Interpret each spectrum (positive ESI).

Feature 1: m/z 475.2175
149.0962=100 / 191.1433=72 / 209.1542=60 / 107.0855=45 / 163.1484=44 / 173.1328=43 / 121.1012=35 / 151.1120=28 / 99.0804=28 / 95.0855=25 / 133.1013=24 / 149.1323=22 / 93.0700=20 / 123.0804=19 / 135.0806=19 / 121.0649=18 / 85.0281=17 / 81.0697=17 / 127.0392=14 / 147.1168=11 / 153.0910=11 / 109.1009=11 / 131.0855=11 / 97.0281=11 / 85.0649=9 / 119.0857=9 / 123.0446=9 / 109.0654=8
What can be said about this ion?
The ion is C22H35O11+. Estimated probability 1.00. Retention 300 s.
Peaks:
81.0697 = C6H9+
85.0281 = C4H5O2+
85.0649 = C5H9O+
93.0700 = C7H9+
95.0855 = C7H11+
97.0281 = C5H5O2+
99.0804 = C6H11O+
107.0855 = C8H11+
109.0654 = C7H9O+
109.1009 = C8H13+
119.0857 = C9H11+
121.0649 = C8H9O+
121.1012 = C9H13+
123.0446 = C7H7O2+
123.0804 = C8H11O+
127.0392 = C6H7O3+
131.0855 = C10H11+
133.1013 = C10H13+
135.0806 = C9H11O+
147.1168 = C11H15+
149.0962 = C10H13O+
149.1323 = C11H17+
151.1120 = C10H15O+
153.0910 = C9H13O2+
163.1484 = C12H19+
173.1328 = C13H17+
191.1433 = C13H19O+
209.1542 = C13H21O2+

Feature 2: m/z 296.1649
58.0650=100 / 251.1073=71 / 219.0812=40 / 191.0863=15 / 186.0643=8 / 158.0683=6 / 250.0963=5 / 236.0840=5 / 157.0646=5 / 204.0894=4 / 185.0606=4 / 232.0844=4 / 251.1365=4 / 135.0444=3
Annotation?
Likely formula C19H22NO2 ([M]+, ion C19H22NO2+). Estimated probability 0.97. Retention 311 s.
Peaks:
58.0650 = C3H8N+
157.0646 = C11H9O+
191.0863 = C15H11+
251.1073 = C17H15O2+ (loss of C2H7N)
Possible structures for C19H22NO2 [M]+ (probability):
COc1ccc2c(c1O)-c1cccc3c1C(C2)[N+](C)(C)CC3 (0.14)
COc1cc2c3c(c1O)-c1ccccc1CC3[N+](C)(C)CC2 (in silico) (0.12)
Annonamine, COc1c(O)cc2c3c1-c1ccccc1CC3[N+](C)(C)CC2 (0.08)
something else (0.66)

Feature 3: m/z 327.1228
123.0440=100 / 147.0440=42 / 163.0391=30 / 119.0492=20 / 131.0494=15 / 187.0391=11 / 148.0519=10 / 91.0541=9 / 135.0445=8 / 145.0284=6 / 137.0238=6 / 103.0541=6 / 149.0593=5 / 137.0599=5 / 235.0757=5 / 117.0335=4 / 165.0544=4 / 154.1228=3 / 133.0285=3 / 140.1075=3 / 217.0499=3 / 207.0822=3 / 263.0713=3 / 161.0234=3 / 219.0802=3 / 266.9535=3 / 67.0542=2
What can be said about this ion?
The ion is C19H19O5+. Estimated probability 0.96. Retention 315 s.
Peaks:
91.0541 = C7H7+
103.0541 = C8H7+
119.0492 = C8H7O+
123.0440 = C7H7O2+
131.0494 = C9H7O+
135.0445 = C8H7O2+
137.0238 = C7H5O3+
137.0599 = C8H9O2+
145.0284 = C9H5O2+
147.0440 = C9H7O2+
149.0593 = C9H9O2+
163.0391 = C9H7O3+
187.0391 = C11H7O3+
235.0757 = C16H11O2+ (loss of C3H8O3)

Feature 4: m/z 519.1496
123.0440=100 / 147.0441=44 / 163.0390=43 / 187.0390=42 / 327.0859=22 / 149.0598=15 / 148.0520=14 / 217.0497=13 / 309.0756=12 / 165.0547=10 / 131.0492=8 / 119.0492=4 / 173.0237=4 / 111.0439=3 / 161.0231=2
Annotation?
Likely formula C25H26O12 ([M+H]+, ion C25H27O12+). Estimated probability 0.82. Retention 315 s.
Peaks:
119.0492 = C8H7O+
123.0440 = C7H7O2+
131.0492 = C9H7O+
147.0441 = C9H7O2+
148.0520 = C9H8O2+•
149.0598 = C9H9O2+
163.0390 = C9H7O3+
165.0547 = C9H9O3+
187.0390 = C11H7O3+
217.0497 = C12H9O4+
309.0756 = C18H13O5+
327.0859 = C18H15O6+

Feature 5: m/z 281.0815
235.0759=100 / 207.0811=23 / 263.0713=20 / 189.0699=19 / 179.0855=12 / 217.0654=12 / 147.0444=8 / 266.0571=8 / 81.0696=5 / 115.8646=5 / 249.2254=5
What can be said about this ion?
Likely formula C17H12O4 ([M+H]+, ion C17H13O4+). Estimated probability 0.96. Retention 317 s.
Peaks:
147.0444 = C9H7O2+
179.0855 = C14H11+
189.0699 = C15H9+ (loss of C2H4O4)
207.0811 = C15H11O+ (loss of C2H2O3)
217.0654 = C16H9O+ (loss of CH2O2 + H2O)
235.0759 = C16H11O2+ (loss of CH2O2)

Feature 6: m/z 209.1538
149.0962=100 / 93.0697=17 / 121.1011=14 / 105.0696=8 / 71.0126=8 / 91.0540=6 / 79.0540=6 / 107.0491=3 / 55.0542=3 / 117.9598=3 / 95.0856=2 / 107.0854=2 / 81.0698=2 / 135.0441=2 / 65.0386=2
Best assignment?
The ion is C13H21O2+. Estimated probability 1.00. Retention 320 s.
Peaks:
71.0126 = C3H3O2+
79.0540 = C6H7+
91.0540 = C7H7+
93.0697 = C7H9+
105.0696 = C8H9+
121.1011 = C9H13+ (loss of C4H8O2)
149.0962 = C10H13O+ (loss of C3H8O)

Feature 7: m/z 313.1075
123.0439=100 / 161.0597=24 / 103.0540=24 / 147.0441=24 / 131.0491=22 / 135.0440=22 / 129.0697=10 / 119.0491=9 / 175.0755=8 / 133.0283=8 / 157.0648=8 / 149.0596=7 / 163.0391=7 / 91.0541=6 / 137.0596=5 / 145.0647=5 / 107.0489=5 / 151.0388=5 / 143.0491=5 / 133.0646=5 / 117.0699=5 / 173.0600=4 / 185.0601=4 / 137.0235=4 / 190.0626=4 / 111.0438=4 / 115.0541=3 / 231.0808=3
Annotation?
The ion is C18H17O5+. Estimated probability 0.99. Retention 322 s.
Peaks:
91.0541 = C7H7+
103.0540 = C8H7+
107.0489 = C7H7O+
117.0699 = C9H9+
119.0491 = C8H7O+
123.0439 = C7H7O2+
129.0697 = C10H9+
131.0491 = C9H7O+
133.0283 = C8H5O2+
133.0646 = C9H9O+
135.0440 = C8H7O2+
137.0596 = C8H9O2+
143.0491 = C10H7O+
145.0647 = C10H9O+
147.0441 = C9H7O2+
149.0596 = C9H9O2+
151.0388 = C8H7O3+
157.0648 = C11H9O+
161.0597 = C10H9O2+
163.0391 = C9H7O3+
173.0600 = C11H9O2+
175.0755 = C11H11O2+
185.0601 = C12H9O2+

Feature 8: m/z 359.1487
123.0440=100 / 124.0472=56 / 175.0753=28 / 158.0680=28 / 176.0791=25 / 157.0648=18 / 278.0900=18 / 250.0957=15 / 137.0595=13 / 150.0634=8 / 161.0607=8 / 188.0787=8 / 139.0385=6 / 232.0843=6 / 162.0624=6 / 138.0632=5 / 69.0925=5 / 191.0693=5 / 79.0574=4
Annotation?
The ion is C20H23O6+. Estimated probability 0.92. Retention 323 s.
Peaks:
123.0440 = C7H7O2+
137.0595 = C8H9O2+
139.0385 = C7H7O3+
157.0648 = C11H9O+
175.0753 = C11H11O2+
191.0693 = C11H11O3+

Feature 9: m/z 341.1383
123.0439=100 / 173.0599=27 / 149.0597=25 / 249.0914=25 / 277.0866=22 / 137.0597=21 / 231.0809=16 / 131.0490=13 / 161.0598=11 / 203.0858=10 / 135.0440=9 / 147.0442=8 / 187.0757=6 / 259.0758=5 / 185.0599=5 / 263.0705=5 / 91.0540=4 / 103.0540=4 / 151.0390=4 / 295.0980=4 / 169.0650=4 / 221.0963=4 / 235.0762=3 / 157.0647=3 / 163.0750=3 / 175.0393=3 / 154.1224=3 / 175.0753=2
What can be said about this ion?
The ion is C20H21O5+. Estimated probability 0.93. Retention 323 s.
Peaks:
91.0540 = C7H7+
103.0540 = C8H7+
123.0439 = C7H7O2+
131.0490 = C9H7O+
135.0440 = C8H7O2+
137.0597 = C8H9O2+
147.0442 = C9H7O2+
149.0597 = C9H9O2+
151.0390 = C8H7O3+
161.0598 = C10H9O2+
173.0599 = C11H9O2+
185.0599 = C12H9O2+
187.0757 = C12H11O2+
203.0858 = C16H11+
231.0809 = C17H11O+
249.0914 = C17H13O2+ (loss of C3H8O3)
259.0758 = C18H11O2+ (loss of C2H10O3)
263.0705 = C17H11O3+ (loss of C3H10O2)

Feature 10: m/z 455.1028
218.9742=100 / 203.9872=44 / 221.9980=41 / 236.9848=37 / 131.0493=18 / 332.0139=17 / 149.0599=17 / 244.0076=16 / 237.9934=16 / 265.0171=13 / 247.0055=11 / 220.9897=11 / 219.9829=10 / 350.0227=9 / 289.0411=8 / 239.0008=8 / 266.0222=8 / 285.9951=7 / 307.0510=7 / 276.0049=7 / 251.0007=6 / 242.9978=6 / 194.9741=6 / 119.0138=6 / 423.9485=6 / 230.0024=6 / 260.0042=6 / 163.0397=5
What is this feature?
No annotation. Retention 330 s.

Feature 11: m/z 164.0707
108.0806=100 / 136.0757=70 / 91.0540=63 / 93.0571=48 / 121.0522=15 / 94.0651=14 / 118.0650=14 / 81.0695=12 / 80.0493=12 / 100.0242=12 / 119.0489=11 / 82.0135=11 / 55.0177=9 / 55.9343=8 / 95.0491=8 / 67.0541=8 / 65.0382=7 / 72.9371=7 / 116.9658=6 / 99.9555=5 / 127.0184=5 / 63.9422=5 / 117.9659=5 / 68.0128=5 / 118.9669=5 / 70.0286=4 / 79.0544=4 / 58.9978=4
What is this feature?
The ion is C9H10NO2+. Estimated probability 0.99. Retention 332 s.
Peaks:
55.0177 = C3H3O+
65.0382 = C5H5+ (loss of C4H5NO2)
67.0541 = C5H7+ (loss of C4H3NO2)
68.0128 = C3H2NO+ (loss of C6H8O)
70.0286 = C3H4NO+ (loss of C6H6O)
79.0544 = C6H7+ (loss of C3H3NO2)
80.0493 = C5H6N+ (loss of C4H4O2)
81.0695 = C6H9+ (loss of C3HNO2)
91.0540 = C7H7+ (loss of C2H3NO2)
93.0571 = C6H7N+•
94.0651 = C6H8N+ (loss of C3H2O2)
95.0491 = C6H7O+ (loss of C3H3NO)
108.0806 = C7H10N+ (loss of C2O2)
118.0650 = C8H8N+ (loss of CH2O2)
119.0489 = C8H7O+ (loss of CH3NO)
121.0522 = C7H7NO+•
136.0757 = C8H10NO+ (loss of CO)

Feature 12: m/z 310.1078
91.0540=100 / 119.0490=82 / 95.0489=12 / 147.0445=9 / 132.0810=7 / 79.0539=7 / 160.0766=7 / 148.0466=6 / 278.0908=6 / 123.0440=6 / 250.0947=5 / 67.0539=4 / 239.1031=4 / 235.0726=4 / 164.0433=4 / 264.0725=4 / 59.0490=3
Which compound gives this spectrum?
The ion is C18H16NO4+. Estimated probability 0.98. Retention 332 s.
Peaks:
67.0539 = C5H7+
79.0539 = C6H7+
91.0540 = C7H7+
95.0489 = C6H7O+
119.0490 = C8H7O+
123.0440 = C7H7O2+
132.0810 = C9H10N+
147.0445 = C9H7O2+

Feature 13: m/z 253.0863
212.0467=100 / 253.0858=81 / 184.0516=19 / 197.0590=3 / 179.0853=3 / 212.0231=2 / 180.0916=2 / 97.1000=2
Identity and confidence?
The ion is C16H13O3+. Estimated probability 1.00. Retention 335 s.
Peaks:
184.0516 = C12H8O2+•
212.0467 = C13H8O3+•
253.0858 = C16H13O3+ precursor

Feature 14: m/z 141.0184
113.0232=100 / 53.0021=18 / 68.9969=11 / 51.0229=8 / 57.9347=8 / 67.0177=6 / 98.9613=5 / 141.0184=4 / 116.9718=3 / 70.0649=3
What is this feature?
The ion is C6H5O4+. Estimated probability 1.00. Retention 336 s.
Peaks:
51.0229 = C4H3+ (loss of C2H2O4)
53.0021 = C3HO+ (loss of C3H4O3)
67.0177 = C4H3O+ (loss of C2H2O3)
68.9969 = C3HO2+ (loss of C3H4O2)
113.0232 = C5H5O3+ (loss of CO)
141.0184 = C6H5O4+ precursor

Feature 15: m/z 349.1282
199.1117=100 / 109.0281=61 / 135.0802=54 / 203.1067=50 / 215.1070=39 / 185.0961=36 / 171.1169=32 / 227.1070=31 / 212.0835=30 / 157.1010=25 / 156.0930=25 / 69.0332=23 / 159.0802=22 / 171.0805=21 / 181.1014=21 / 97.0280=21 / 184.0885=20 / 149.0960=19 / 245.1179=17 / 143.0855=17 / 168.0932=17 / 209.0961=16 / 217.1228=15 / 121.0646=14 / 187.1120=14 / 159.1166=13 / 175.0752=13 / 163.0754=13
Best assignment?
Likely formula C18H20O7 ([M+H]+, ion C18H21O7+). Estimated probability 0.85. Retention 337 s.
Peaks:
69.0332 = C4H5O+
97.0280 = C5H5O2+
109.0281 = C6H5O2+
121.0646 = C8H9O+
135.0802 = C9H11O+
143.0855 = C11H11+
149.0960 = C10H13O+
156.0930 = C12H12+•
157.1010 = C12H13+
159.0802 = C11H11O+
159.1166 = C12H15+
163.0754 = C10H11O2+
168.0932 = C13H12+•
171.0805 = C12H11O+
171.1169 = C13H15+
175.0752 = C11H11O2+
181.1014 = C14H13+
184.0885 = C13H12O+•
185.0961 = C13H13O+
187.1120 = C13H15O+
199.1117 = C14H15O+
203.1067 = C13H15O2+
209.0961 = C15H13O+
212.0835 = C14H12O2+•
215.1070 = C14H15O2+
217.1228 = C14H17O2+
227.1070 = C15H15O2+
245.1179 = C15H17O3+

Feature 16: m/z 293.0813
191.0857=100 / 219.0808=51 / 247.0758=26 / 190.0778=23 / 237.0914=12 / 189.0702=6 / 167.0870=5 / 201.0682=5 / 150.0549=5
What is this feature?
The ion is C18H13O4+. Estimated probability 0.99. Retention 338 s.
Peaks:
189.0702 = C15H9+
190.0778 = C15H10+•
191.0857 = C15H11+
219.0808 = C16H11O+ (loss of C2H2O3)
237.0914 = C16H13O2+ (loss of C2O2)
247.0758 = C17H11O2+ (loss of CH2O2)

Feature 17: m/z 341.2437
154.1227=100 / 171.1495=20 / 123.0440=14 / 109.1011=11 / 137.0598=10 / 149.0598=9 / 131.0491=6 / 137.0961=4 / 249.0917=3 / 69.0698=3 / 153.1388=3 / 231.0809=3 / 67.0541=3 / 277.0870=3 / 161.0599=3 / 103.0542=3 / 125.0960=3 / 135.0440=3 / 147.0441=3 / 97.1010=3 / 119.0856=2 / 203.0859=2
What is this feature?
Likely formula C18H32N2O4 ([M+H]+, ion C18H33N2O4+). Estimated probability 0.91. Retention 340 s.
Peaks:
109.1011 = C8H13+
123.0440 = C7H7O2+
131.0491 = C9H7O+
137.0598 = C8H9O2+
137.0961 = C9H13O+
149.0598 = C9H9O2+
154.1227 = C9H16NO+
171.1495 = C9H19N2O+

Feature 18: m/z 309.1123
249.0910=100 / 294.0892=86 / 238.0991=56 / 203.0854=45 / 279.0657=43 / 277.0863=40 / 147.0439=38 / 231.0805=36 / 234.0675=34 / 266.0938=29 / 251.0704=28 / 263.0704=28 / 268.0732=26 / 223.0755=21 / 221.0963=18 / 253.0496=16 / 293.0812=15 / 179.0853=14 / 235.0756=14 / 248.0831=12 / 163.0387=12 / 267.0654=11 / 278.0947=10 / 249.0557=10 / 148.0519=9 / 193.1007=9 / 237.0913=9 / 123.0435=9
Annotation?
The ion is C19H17O4+. Estimated probability 1.00. Retention 342 s.
Peaks:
123.0435 = C7H7O2+
147.0439 = C9H7O2+
163.0387 = C9H7O3+
179.0853 = C14H11+
193.1007 = C15H13+
203.0854 = C16H11+
221.0963 = C16H13O+ (loss of C3H4O3)
223.0755 = C15H11O2+ (loss of C4H6O2)
231.0805 = C17H11O+ (loss of C2H6O3)
234.0675 = C16H10O2+•
235.0756 = C16H11O2+ (loss of C3H6O2)
237.0913 = C16H13O2+ (loss of C3H4O2)
238.0991 = C16H14O2+•
248.0831 = C17H12O2+•
249.0910 = C17H13O2+ (loss of C2H4O2)
251.0704 = C16H11O3+ (loss of C3H6O)
253.0496 = C15H9O4+ (loss of C4H8)
263.0704 = C17H11O3+ (loss of C2H6O)
266.0938 = C17H14O3+•
267.0654 = C16H11O4+ (loss of C3H6)
268.0732 = C16H12O4+•
277.0863 = C18H13O3+ (loss of CH4O)
279.0657 = C17H11O4+ (loss of C2H6)
293.0812 = C18H13O4+ (loss of CH4)
294.0892 = C18H14O4+•

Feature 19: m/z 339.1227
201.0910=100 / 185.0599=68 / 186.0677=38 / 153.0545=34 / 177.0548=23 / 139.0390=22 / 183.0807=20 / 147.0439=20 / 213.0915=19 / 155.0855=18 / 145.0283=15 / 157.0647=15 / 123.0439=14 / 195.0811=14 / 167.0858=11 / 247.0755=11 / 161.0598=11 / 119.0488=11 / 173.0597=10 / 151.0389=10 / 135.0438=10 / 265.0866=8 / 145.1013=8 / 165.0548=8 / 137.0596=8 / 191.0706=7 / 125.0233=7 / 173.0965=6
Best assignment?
The ion is C20H19O5+. Estimated probability 0.99. Retention 343 s.
Peaks:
119.0488 = C8H7O+
123.0439 = C7H7O2+
125.0233 = C6H5O3+
135.0438 = C8H7O2+
137.0596 = C8H9O2+
139.0390 = C7H7O3+
145.0283 = C9H5O2+
145.1013 = C11H13+
147.0439 = C9H7O2+
151.0389 = C8H7O3+
153.0545 = C8H9O3+
155.0855 = C12H11+
157.0647 = C11H9O+
161.0598 = C10H9O2+
165.0548 = C9H9O3+
167.0858 = C13H11+
173.0597 = C11H9O2+
173.0965 = C12H13O+
177.0548 = C10H9O3+
183.0807 = C13H11O+
185.0599 = C12H9O2+
186.0677 = C12H10O2+•
191.0706 = C11H11O3+
195.0811 = C14H11O+
201.0910 = C13H13O2+
213.0915 = C14H13O2+
247.0755 = C17H11O2+ (loss of C3H8O3)

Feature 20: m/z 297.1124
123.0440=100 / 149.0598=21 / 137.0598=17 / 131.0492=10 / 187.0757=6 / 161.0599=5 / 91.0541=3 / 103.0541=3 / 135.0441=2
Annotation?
The ion is C18H17O4+. Estimated probability 1.00. Retention 345 s.
Peaks:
123.0440 = C7H7O2+
131.0492 = C9H7O+
137.0598 = C8H9O2+
149.0598 = C9H9O2+
161.0599 = C10H9O2+
187.0757 = C12H11O2+

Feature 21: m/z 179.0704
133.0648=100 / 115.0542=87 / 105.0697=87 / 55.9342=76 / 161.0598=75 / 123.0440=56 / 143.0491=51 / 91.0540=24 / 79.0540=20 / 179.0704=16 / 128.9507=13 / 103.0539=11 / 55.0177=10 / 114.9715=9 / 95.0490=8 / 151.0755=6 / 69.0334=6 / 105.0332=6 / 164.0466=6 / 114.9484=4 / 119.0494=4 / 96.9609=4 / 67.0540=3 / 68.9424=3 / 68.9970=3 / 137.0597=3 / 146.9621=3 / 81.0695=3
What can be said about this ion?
Likely formula C10H10O3 ([M+H]+, ion C10H11O3+). Estimated probability 0.96. Retention 350 s.
Peaks:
55.0177 = C3H3O+
69.0334 = C4H5O+
79.0540 = C6H7+
91.0540 = C7H7+ (loss of C3H4O3)
95.0490 = C6H7O+ (loss of C4H4O2)
103.0539 = C8H7+ (loss of C2H4O3)
105.0332 = C7H5O+ (loss of C3H6O2)
105.0697 = C8H9+ (loss of C2H2O3)
115.0542 = C9H7+ (loss of CH2O2 + H2O)
123.0440 = C7H7O2+ (loss of C3H4O)
133.0648 = C9H9O+ (loss of CH2O2)
143.0491 = C10H7O+ (loss of 2 H2O)
151.0755 = C9H11O2+ (loss of CO)
161.0598 = C10H9O2+ (loss of H2O)
179.0704 = C10H11O3+ precursor

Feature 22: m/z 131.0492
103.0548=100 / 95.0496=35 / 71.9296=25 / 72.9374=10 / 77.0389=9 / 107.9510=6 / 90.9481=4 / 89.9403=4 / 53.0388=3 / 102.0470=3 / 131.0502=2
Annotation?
The ion is C9H7O+. Possibly formed in the source. Estimated probability 1.00. Retention 350 s.
Peaks:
77.0389 = C6H5+ (loss of C3H2O)
103.0548 = C8H7+ (loss of CO)
131.0502 = C9H7O+ precursor

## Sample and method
Organism: Piper
Acquired on: Orbitrap ID-X
Preparation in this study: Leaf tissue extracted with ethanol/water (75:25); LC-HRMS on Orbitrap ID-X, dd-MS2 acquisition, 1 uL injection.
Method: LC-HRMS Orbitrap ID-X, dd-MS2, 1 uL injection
Extract: ethanol/water 75:25
Material: leaf
Study: Piper Plants LC-HRMS Screening
